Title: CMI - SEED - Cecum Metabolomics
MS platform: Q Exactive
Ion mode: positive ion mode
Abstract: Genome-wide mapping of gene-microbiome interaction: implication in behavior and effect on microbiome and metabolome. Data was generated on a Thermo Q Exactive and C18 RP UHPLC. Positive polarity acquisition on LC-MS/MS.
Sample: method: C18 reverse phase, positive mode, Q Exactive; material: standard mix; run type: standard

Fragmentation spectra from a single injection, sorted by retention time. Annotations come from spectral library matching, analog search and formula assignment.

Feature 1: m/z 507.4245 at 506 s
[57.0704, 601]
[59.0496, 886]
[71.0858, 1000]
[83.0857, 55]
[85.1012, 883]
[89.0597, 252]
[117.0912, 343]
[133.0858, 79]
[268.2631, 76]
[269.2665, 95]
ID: Ion C28H59O7+, likely [M+H]+ of C28H58O7; structure open. Class: Organooxygen compounds.
Peak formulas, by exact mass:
  m/z 57.0704 C4H9+
  m/z 59.0496 C3H7O+
  m/z 71.0858 C5H11+
  m/z 83.0857 C6H11+
  m/z 85.1012 C6H13+
  m/z 117.0912 C6H13O2+
Ranked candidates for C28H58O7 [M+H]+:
  CCCCCCCCCCCCOCC(C)OCC(C)OCC(C)OCC(C)OCCOCCO, p=16%
  CCCCCCCCCCOCC(C)OCC(C)OCC(C)OCC(C)OCC(C)OCC(C)O (in silico), p=7%
  other, p=77%

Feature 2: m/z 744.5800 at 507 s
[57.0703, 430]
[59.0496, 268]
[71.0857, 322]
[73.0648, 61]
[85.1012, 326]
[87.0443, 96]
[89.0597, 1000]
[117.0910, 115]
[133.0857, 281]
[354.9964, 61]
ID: Ion C38H82NO12+, likely [M+NH4]+ of C38H78O12; structure open. Class: Organooxygen compounds.
Peak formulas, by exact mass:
  m/z 57.0703 C4H9+
  m/z 59.0496 C3H7O+
  m/z 71.0857 C5H11+
  m/z 73.0648 C4H9O+
  m/z 85.1012 C6H13+
  m/z 87.0443 C4H7O2+
  m/z 89.0597 C4H9O2+
  m/z 117.0910 C6H13O2+
  m/z 133.0857 C6H13O3+
Ranked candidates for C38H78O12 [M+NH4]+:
  CCCCCCCCCCCCCCCCOCCOCCOCCOCCOCCOCCOCCOCCOCCOCCOCCO, p=44%
  other, p=56%

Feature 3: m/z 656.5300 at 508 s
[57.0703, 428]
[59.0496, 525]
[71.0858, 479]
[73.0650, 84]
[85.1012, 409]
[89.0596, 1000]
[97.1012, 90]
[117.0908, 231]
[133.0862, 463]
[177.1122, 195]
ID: Ion C34H74NO10+, likely [M+NH4]+ of C34H70O10; structure open. Class: Organooxygen compounds.
Peak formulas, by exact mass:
  m/z 57.0703 C4H9+
  m/z 59.0496 C3H7O+
  m/z 71.0858 C5H11+
  m/z 73.0650 C4H9O+
  m/z 85.1012 C6H13+
  m/z 97.1012 C7H13+
  m/z 117.0908 C6H13O2+
Ranked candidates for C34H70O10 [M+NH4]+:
  CCCCCCCCCCCCCOCC(C)OCC(C)OCC(C)OCCOCCOCCOCCOCCOCCO, p=24%
  CCCCCCCCCCCCCCCCOCCOCCOCCOCCOCCOCCOCCOCCOCCO, p=6%
  CCCCCCCCCCCCCCOCC(C)OCC(C)OCCOCCOCCOCCOCCOCCOCCO, p=5%
  CCCCCCCCCCCOCC(C)OCC(C)OCC(C)OCC(C)OCC(C)OCCOCCOCCOCCO (in silico), p=3%
  other, p=62%

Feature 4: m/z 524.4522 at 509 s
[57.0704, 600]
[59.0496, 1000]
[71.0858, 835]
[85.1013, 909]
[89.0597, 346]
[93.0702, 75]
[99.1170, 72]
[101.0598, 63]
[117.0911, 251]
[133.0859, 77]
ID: Ion C28H62NO7+, likely [M+NH4]+ of C28H58O7; structure open. Class: Organooxygen compounds.
Peak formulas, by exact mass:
  m/z 57.0704 C4H9+
  m/z 59.0496 C3H7O+
  m/z 71.0858 C5H11+
  m/z 85.1013 C6H13+
  m/z 93.0702 C7H9+
  m/z 99.1170 C7H15+
  m/z 101.0598 C5H9O2+
  m/z 117.0911 C6H13O2+
Ranked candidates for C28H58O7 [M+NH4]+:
  CCCCCCCCCCCCOCC(C)OCC(C)OCC(C)OCC(C)OCCOCCO, p=12%
  CCCCCCCCCCOCC(C)OCC(C)OCC(C)OCC(C)OCC(C)OCC(C)O (in silico), p=9%
  other, p=79%

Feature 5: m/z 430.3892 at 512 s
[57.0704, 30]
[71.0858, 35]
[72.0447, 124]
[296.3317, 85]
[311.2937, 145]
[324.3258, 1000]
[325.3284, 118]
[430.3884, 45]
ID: Composition C25H52NO4+; not identified further.
Peak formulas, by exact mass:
  m/z 72.0447 C3H6NO+
  m/z 296.3317 C20H42N+
  m/z 311.2937 C20H39O2+
  m/z 324.3258 C21H42NO+
  m/z 430.3884 precursor

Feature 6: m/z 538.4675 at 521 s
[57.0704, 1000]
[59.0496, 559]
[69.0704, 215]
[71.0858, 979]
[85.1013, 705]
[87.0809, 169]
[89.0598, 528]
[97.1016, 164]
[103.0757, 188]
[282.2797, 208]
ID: Composition C29H64NO7+; not identified further. Class: Organooxygen compounds.
Peak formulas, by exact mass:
  m/z 57.0704 C4H9+
  m/z 59.0496 C3H7O+
  m/z 69.0704 C5H9+
  m/z 71.0858 C5H11+
  m/z 85.1013 C6H13+
  m/z 87.0809 C5H11O+
  m/z 97.1016 C7H13+
  m/z 103.0757 C5H11O2+
  m/z 282.2797 C18H36NO+

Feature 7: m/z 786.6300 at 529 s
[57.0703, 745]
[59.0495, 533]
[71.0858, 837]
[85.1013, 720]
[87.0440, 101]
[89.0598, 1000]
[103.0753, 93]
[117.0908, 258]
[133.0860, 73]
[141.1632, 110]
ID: Ion C41H88NO12+, likely [M+NH4]+ of C41H84O12; structure open. Class: Organooxygen compounds.
Peak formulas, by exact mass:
  m/z 57.0703 C4H9+
  m/z 59.0495 C3H7O+
  m/z 71.0858 C5H11+
  m/z 85.1013 C6H13+
  m/z 87.0440 C4H7O2+
  m/z 103.0753 C5H11O2+
  m/z 117.0908 C6H13O2+
  m/z 141.1632 C10H21+
Ranked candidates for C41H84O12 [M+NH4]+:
  CCCCCCCCCCCCOCC(C)OCC(C)OCC(C)OCC(C)OCC(C)OCC(C)OCC(C)OCCOCCOCCOCCO (in silico), p=9%
  CCCCCCCCCCCCCCOCC(C)OCC(C)OCC(C)OCC(C)OCC(C)OCCOCCOCCOCCOCCOCCO, p=7%
  CCCCCCCCCCCCCOCC(C)OCC(C)OCC(C)OCC(C)OCC(C)OCC(C)OCCOCCOCCOCCOCCO, p=7%
  other, p=77%

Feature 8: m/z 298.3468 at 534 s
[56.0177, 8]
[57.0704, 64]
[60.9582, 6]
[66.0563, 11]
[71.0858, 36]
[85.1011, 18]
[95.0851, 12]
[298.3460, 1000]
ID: Composition C20H44N+; not identified further. Class: Organonitrogen compounds.
Peak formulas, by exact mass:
  m/z 57.0704 C4H9+
  m/z 71.0858 C5H11+
  m/z 85.1011 C6H13+
  m/z 298.3460 precursor

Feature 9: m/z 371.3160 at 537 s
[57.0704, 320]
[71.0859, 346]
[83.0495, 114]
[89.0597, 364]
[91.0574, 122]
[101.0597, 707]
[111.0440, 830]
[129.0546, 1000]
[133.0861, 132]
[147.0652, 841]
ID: Level 2: Di(2-ethylhexyl) adipate | C22H42O4 | [M+H]+ | CCCCC(CC)COC(=O)CCCCC(=O)OCC(CC)CCCC. Belongs to Lipids and lipid-like molecules / Fatty Acyls.
Peak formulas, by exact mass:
  m/z 57.0704 C4H9+ from *CCCC
  m/z 71.0859 C5H11+
  m/z 83.0495 C5H7O+
  m/z 101.0597 C5H9O2+
  m/z 111.0440 C6H7O2+
  m/z 129.0546 C6H9O3+
  m/z 147.0652 C6H11O4+

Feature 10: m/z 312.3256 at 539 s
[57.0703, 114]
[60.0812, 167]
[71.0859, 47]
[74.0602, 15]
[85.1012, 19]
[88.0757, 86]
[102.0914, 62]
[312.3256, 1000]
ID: Composition C20H42NO+; not identified further. Class: Fatty Acyls.
Peak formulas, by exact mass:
  m/z 57.0703 C4H9+
  m/z 60.0812 C3H10N+
  m/z 71.0859 C5H11+
  m/z 74.0602 C3H8NO+
  m/z 85.1012 C6H13+
  m/z 88.0757 C4H10NO+
  m/z 102.0914 C5H12NO+
  m/z 312.3256 precursor

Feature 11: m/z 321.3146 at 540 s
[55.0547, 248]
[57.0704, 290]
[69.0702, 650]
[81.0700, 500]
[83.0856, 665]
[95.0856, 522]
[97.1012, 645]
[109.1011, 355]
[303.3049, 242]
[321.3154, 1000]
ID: Composition C22H41O+; not identified further. Class: Fatty Acyls.
Peak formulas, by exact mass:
  m/z 55.0547 C4H7+
  m/z 57.0704 C4H9+
  m/z 69.0702 C5H9+
  m/z 81.0700 C6H9+
  m/z 83.0856 C6H11+
  m/z 95.0856 C7H11+
  m/z 97.1012 C7H13+
  m/z 109.1011 C8H13+
  m/z 303.3049 C22H39+ (loss of H2O)
  m/z 321.3154 precursor

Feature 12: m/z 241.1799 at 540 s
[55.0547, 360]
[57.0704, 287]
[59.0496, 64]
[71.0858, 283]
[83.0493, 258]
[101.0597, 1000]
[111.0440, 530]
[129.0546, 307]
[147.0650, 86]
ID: Composition C14H25O3+; not identified further.
Peak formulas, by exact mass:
  m/z 55.0547 C4H7+
  m/z 57.0704 C4H9+
  m/z 59.0496 C3H7O+
  m/z 71.0858 C5H11+
  m/z 83.0493 C5H7O+
  m/z 101.0597 C5H9O2+
  m/z 111.0440 C6H7O2+
  m/z 129.0546 C6H9O3+

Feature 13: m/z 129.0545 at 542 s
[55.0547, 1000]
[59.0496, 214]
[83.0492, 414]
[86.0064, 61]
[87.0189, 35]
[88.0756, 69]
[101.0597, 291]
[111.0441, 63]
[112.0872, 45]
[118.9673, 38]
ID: Composition C6H9O3+; not identified further. Class: Lactones. Possibly formed in the source.
Peak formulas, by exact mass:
  m/z 55.0547 C4H7+ (loss of C2H2O3)
  m/z 59.0496 C3H7O+ (loss of C3H2O2)
  m/z 83.0492 C5H7O+ (loss of CH2O2)
  m/z 101.0597 C5H9O2+ (loss of CO)
  m/z 111.0441 C6H7O2+ (loss of H2O)

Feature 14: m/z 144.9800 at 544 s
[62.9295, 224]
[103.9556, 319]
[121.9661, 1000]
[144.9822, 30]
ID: Not annotated.

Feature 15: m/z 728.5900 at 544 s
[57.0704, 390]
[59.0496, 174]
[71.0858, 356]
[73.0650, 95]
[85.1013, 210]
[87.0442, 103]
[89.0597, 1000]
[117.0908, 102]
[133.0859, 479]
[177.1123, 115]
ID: Ion C38H82NO11+, likely [M+NH4]+ of C38H78O11; structure open. Class: Organooxygen compounds.
Peak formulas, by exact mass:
  m/z 57.0704 C4H9+
  m/z 59.0496 C3H7O+
  m/z 71.0858 C5H11+
  m/z 73.0650 C4H9O+
  m/z 85.1013 C6H13+
  m/z 87.0442 C4H7O2+
  m/z 117.0908 C6H13O2+
Ranked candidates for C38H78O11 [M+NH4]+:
  CCCCCCCCCCCCCCCCCCOCCOCCOCCOCCOCCOCCOCCOCCOCCOCCO, p=53%
  other, p=47%

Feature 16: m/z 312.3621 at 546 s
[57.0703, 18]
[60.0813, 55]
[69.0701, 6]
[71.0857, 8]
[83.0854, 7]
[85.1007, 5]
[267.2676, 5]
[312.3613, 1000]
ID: Composition C21H46N+; not identified further. Class: Organonitrogen compounds.
Peak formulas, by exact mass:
  m/z 57.0703 C4H9+
  m/z 60.0813 C3H10N+
  m/z 69.0701 C5H9+
  m/z 71.0857 C5H11+
  m/z 83.0854 C6H11+
  m/z 85.1007 C6H13+
  m/z 312.3613 precursor

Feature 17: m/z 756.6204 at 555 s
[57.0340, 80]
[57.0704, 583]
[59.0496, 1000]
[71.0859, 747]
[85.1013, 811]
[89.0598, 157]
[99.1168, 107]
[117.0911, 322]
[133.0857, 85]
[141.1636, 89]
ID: Ion C40H86NO11+, likely [M+NH4]+ of C40H82O11; structure open. Class: Organooxygen compounds.
Peak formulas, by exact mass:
  m/z 57.0340 C3H5O+
  m/z 57.0704 C4H9+
  m/z 59.0496 C3H7O+
  m/z 71.0859 C5H11+
  m/z 85.1013 C6H13+
  m/z 99.1168 C7H15+
  m/z 117.0911 C6H13O2+
  m/z 141.1636 C10H21+
Ranked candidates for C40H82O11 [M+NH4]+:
  CCCCCCCCCCOCC(C)OCC(C)OCC(C)OCC(C)OCC(C)OCC(C)OCC(C)OCC(C)OCC(C)OCC(C)O (in silico), p=15%
  CCCCCCCCCCOC(C)COC(C)COC(C)COC(C)COC(C)COC(C)COC(C)COC(C)COC(C)COC(C)CO, p=11%
  CCCCCCCCCCCCCCOCC(C)OCC(C)OCC(C)OCC(C)OCC(C)OCC(C)OCCOCCOCCOCCO, p=4%
  other, p=70%

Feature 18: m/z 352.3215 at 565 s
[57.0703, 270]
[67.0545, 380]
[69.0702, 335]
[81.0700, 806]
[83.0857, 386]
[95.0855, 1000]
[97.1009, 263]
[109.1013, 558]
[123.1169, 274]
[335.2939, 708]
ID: Ion C22H42NO2+, likely [M+NH4]+ of C22H38O2; structure open. Class: Fatty Acyls.
Peak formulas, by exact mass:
  m/z 57.0703 C4H9+
  m/z 67.0545 C5H7+
  m/z 69.0702 C5H9+
  m/z 81.0700 C6H9+
  m/z 83.0857 C6H11+
  m/z 95.0855 C7H11+
  m/z 97.1009 C7H13+
  m/z 109.1013 C8H13+
  m/z 123.1169 C9H15+
  m/z 335.2939 C22H39O2+ (loss of NH3)

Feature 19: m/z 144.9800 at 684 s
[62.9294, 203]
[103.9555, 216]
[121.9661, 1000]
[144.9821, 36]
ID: Unassigned.

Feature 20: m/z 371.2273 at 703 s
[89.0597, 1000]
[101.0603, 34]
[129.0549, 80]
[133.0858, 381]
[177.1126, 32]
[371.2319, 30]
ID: Composition C16H35O9+; not identified further. Class: Organooxygen compounds.
Peak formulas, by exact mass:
  m/z 89.0597 C4H9O2+
  m/z 129.0549 C6H9O3+
  m/z 133.0858 C6H13O3+
  m/z 371.2319 precursor
